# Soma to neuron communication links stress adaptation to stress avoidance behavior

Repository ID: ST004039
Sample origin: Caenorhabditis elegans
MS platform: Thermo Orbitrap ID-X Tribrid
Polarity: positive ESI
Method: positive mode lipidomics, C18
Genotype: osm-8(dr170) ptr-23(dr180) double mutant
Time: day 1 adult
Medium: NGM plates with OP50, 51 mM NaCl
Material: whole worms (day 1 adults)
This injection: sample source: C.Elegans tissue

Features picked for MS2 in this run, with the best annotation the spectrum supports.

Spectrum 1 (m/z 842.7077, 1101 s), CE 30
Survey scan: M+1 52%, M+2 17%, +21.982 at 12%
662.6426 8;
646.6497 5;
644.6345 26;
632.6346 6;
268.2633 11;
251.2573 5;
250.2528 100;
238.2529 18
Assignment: Fragments: 644.6345 C43H82NO2+, 250.2528 C17H32N+. [M+H]+ of HexCer 43:1;O3, C49H95NO9.

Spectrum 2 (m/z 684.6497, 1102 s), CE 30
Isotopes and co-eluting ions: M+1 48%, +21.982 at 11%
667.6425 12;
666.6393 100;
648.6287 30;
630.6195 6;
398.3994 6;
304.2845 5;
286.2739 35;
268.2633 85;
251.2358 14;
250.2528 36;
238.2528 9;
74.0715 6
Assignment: Main product ions: 666.6393 C42H84NO4+, 268.2633 C17H34NO+. Likely formula C42H85NO5 ([M+H]+, ion C42H86NO5+). Likely class: Sphingolipids.

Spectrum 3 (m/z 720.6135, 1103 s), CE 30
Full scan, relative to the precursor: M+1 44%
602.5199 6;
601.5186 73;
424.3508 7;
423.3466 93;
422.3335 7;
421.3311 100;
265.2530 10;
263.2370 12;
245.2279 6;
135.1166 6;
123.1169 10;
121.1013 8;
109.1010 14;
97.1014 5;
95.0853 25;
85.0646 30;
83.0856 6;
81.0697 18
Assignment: Main product ions: 423.3466 C26H47O4+, 421.3311 C26H45O4+. Ion formula probably C44H82NO6+.

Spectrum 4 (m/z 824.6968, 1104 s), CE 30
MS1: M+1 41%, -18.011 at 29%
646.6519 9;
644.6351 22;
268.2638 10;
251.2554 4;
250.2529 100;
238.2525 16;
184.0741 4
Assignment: Fragments: 250.2529 C17H32N+, 238.2525 C16H32N+. [M+H]+ of HexCer 43:2;O2, C49H93NO8.

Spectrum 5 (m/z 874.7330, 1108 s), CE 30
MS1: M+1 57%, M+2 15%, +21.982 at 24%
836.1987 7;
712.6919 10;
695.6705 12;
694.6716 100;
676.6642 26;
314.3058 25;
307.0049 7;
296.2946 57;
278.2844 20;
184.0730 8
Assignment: Fragments: 694.6716 C44H88NO4+, 296.2946 C19H38NO+. Likely formula C50H99NO10 ([M+H]+, ion C50H100NO10+). Likely class: Sphingolipids.

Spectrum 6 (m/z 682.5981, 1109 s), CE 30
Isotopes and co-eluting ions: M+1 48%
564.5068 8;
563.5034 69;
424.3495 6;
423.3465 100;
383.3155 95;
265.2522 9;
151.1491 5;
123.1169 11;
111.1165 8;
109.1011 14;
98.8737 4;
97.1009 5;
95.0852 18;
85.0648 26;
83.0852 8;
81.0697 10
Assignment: Main product ions: 563.5034 C36H67O4+, 423.3465 C26H47O4+, 383.3155 C23H43O4+, 85.0648 C5H9O+. Likely formula C41H76O6 ([M+NH4]+, ion C41H80NO6+). Likely class: Glycerolipids.

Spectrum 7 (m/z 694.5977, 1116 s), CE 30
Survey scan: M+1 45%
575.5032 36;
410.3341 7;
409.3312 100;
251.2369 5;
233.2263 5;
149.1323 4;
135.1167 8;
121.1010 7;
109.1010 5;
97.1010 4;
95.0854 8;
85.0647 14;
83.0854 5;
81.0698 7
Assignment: Fragments: 575.5032 C37H67O4+, 409.3312 C25H45O4+. Likely formula C42H76O6 ([M+NH4]+, ion C42H80NO6+). Likely class: Glycerolipids.

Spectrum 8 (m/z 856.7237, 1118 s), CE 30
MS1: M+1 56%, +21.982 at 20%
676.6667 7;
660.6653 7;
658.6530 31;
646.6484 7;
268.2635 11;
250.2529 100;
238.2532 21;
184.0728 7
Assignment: Main product ions: 250.2529 C17H32N+, 238.2532 C16H32N+. [M+H]+ of HexCer 44:1;O3, C50H97NO9.

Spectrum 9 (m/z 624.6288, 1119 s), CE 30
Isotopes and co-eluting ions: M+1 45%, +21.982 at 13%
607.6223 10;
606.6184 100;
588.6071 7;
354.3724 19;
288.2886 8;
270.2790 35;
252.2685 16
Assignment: Likely formula C40H81NO3 ([M+H]+, ion C40H82NO3+). Likely class: Sphingolipids.

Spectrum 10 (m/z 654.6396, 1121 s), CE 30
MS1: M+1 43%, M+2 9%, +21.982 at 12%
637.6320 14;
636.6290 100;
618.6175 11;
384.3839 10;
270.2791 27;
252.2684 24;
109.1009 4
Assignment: Assigned ions: 636.6290 C41H82NO3+, 270.2791 C17H36NO+, 252.2684 C17H34N+. Likely formula C41H83NO4 ([M+H]+, ion C41H84NO4+). Likely class: Sphingolipids.

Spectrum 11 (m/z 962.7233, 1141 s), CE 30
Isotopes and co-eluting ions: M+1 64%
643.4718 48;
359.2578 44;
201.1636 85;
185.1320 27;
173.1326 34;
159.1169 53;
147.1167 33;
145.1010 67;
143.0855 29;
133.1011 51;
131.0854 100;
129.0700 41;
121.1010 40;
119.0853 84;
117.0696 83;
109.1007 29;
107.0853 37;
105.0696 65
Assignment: Fragment formulas: 201.1636 C15H21+, 145.1010 C11H13+, 131.0854 C10H11+, 119.0853 C9H11+, 117.0696 C9H9+, 105.0696 C8H9+. C63H92O6, seen as [M+NH4]+: TG 60:15. Compound class: triacylglycerol.

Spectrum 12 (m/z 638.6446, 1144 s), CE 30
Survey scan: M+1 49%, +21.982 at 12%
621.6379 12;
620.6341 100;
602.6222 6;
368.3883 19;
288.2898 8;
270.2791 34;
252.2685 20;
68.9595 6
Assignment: Main product ions: 620.6341 C41H82NO2+, 270.2791 C17H36NO+. Likely formula C41H83NO3 ([M+H]+, ion C41H84NO3+). Likely class: Sphingolipids.

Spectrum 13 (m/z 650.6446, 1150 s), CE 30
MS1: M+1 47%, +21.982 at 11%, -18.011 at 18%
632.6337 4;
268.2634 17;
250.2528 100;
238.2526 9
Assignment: Peaks explained: 268.2634 C17H34NO+, 250.2528 C17H32N+, 238.2526 C16H32N+. Ion formula C42H84NO3+; adduct and structure open. Likely class: Sphingolipids.

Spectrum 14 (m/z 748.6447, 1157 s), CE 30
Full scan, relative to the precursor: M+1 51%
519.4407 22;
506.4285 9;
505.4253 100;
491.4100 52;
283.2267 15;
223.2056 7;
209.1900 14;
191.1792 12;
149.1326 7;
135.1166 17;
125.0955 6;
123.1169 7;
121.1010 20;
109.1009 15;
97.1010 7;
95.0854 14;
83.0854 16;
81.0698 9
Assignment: Main product ions: 519.4407 C33H59O4+, 505.4253 C32H57O4+, 491.4100 C31H55O4+, 121.1010 C9H13+. Lipid: TG 43:3 (C46H82O6, [M+NH4]+). Only the total of carbons and double bonds is known.

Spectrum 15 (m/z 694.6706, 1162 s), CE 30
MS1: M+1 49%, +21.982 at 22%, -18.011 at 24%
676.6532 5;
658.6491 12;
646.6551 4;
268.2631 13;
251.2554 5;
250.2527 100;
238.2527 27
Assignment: Main product ions: 658.6491 C44H84NO2+, 268.2631 C17H34NO+, 250.2527 C17H32N+, 238.2527 C16H32N+. Ion formula C44H88NO4+; adduct and structure open. Likely class: Sphingolipids.

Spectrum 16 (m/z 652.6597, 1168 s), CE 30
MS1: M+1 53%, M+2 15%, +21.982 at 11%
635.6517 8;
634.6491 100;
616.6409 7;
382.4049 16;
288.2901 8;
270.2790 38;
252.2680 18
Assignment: Main product ions: 634.6491 C42H84NO2+, 270.2790 C17H36NO+. Likely formula C42H85NO3 ([M+H]+, ion C42H86NO3+). Likely class: Sphingolipids.

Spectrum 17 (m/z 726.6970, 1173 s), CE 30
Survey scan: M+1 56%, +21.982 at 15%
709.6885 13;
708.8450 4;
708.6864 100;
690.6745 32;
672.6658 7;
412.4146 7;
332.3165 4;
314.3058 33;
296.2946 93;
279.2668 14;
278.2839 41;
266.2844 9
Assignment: Main product ions: 708.6864 C45H90NO4+, 690.6745 C45H88NO3+, 314.3058 C19H40NO2+, 296.2946 C19H38NO+, 279.2668 C19H35O+, 278.2839 C19H36N+. [M+H]+ of Cer 45:0;O4, C45H91NO5.

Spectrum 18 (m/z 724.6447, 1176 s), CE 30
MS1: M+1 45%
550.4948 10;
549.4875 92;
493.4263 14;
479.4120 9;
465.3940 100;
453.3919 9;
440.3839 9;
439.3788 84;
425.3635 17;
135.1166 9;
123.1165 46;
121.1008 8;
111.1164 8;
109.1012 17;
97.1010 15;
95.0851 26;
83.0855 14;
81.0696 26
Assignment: triacylglycerol; TG 41:1; C44H82O6; [M+NH4]+.

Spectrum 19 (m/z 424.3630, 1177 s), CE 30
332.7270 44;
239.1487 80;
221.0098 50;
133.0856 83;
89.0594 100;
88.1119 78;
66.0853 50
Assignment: Ion formula C22H50NO6+; adduct and structure open. Likely class: Organooxygen compounds.

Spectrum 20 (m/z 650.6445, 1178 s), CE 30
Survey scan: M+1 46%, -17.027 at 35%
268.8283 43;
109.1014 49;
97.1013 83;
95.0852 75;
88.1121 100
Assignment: Fragments: 97.1013 C7H13+, 88.1121 C5H14N+. Ion formula C42H84NO3+; adduct and structure open.
